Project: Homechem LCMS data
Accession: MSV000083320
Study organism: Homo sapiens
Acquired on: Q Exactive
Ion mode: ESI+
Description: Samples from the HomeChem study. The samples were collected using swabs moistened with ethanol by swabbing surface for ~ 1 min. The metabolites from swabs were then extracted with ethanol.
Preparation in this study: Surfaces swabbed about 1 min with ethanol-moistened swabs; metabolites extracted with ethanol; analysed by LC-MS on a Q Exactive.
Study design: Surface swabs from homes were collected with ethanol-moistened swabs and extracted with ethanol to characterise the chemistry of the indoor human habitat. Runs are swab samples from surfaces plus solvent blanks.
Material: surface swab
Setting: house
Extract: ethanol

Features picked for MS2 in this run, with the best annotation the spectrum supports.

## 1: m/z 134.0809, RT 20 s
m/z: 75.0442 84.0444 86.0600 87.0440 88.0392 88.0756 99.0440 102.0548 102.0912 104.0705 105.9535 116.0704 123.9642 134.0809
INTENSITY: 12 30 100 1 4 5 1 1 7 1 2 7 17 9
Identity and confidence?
Ion formula C5H12NO3+; adduct and structure open. (p = 1.00)

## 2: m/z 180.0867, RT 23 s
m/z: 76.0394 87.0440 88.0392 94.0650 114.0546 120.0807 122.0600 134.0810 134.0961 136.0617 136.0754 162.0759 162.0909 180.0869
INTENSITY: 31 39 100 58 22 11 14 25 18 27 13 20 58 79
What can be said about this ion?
Likely formula C6H13NO5 ([M+H]+, ion C6H14NO5+). (p = 0.95).
Candidates for C6H13NO5 [M+H]+, with the chance of each: Tricine, O=C(O)CNC(CO)(CO)CO 24%; 2-(2,3,4-trihydroxybutylamino)acetic acid, O=C(O)CNCC(O)C(O)CO 12%; not listed 64%

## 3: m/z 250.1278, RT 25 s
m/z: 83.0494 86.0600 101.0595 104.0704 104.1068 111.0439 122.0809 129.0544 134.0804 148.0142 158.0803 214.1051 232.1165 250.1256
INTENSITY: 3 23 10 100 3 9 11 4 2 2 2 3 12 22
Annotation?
Likely formula C10H19NO6 ([M+H]+, ion C10H20NO6+). (p = 0.87)

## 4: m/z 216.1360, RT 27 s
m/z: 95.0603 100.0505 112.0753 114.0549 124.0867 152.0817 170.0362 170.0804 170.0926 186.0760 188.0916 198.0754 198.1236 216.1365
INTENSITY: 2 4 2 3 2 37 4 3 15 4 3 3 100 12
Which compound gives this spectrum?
No annotation.

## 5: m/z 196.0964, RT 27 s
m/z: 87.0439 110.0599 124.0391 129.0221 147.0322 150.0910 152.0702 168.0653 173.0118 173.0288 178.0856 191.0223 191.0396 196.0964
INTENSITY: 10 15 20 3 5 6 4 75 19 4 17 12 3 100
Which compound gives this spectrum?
Ion formula C10H14NO3+; adduct and structure open. (p = 0.99)

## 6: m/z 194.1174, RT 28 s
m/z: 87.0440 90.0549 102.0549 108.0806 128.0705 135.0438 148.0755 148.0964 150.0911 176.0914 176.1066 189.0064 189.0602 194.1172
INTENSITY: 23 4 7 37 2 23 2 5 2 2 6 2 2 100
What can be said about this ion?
Ion formula C11H16NO2+; adduct and structure open. (p = 0.99)

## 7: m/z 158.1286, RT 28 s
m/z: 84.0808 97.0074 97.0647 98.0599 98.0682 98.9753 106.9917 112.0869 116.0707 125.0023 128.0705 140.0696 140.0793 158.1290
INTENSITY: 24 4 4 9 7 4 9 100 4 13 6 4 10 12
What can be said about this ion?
Ion formula C7H16N3O+; adduct and structure open. (p = 0.98)

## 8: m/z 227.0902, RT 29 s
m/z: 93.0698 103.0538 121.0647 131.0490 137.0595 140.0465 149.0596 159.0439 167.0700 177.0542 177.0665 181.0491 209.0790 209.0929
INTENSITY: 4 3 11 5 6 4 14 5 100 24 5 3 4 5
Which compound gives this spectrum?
Likely formula C11H14O5 ([M+H]+, ion C11H15O5+). (p = 0.95)

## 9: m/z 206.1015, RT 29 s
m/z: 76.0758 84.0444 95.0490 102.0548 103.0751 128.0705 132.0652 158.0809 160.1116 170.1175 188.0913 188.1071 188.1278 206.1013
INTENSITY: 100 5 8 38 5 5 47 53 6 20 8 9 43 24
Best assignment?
Ion formula C8H16NO5+; adduct and structure open. (p = 0.97)

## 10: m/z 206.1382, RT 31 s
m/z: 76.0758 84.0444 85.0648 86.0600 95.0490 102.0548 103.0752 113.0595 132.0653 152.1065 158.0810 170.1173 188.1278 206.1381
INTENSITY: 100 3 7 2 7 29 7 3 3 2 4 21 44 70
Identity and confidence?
[M+H]+, C9H19NO4, CC(C)(CO)C(O)C(=O)NCCCO, Dexpanthenol [level 2]

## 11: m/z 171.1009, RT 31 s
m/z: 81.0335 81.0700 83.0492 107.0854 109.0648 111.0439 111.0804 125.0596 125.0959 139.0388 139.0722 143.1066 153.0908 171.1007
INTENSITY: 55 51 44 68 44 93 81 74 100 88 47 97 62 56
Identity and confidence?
Ion formula C9H15O3+; adduct and structure open. (p = 1.00)

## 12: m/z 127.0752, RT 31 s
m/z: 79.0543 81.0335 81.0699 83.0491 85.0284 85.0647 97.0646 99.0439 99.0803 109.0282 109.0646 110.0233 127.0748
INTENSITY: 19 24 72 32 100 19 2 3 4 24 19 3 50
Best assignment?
Ion formula C7H11O2+; adduct and structure open. (p = 1.00)
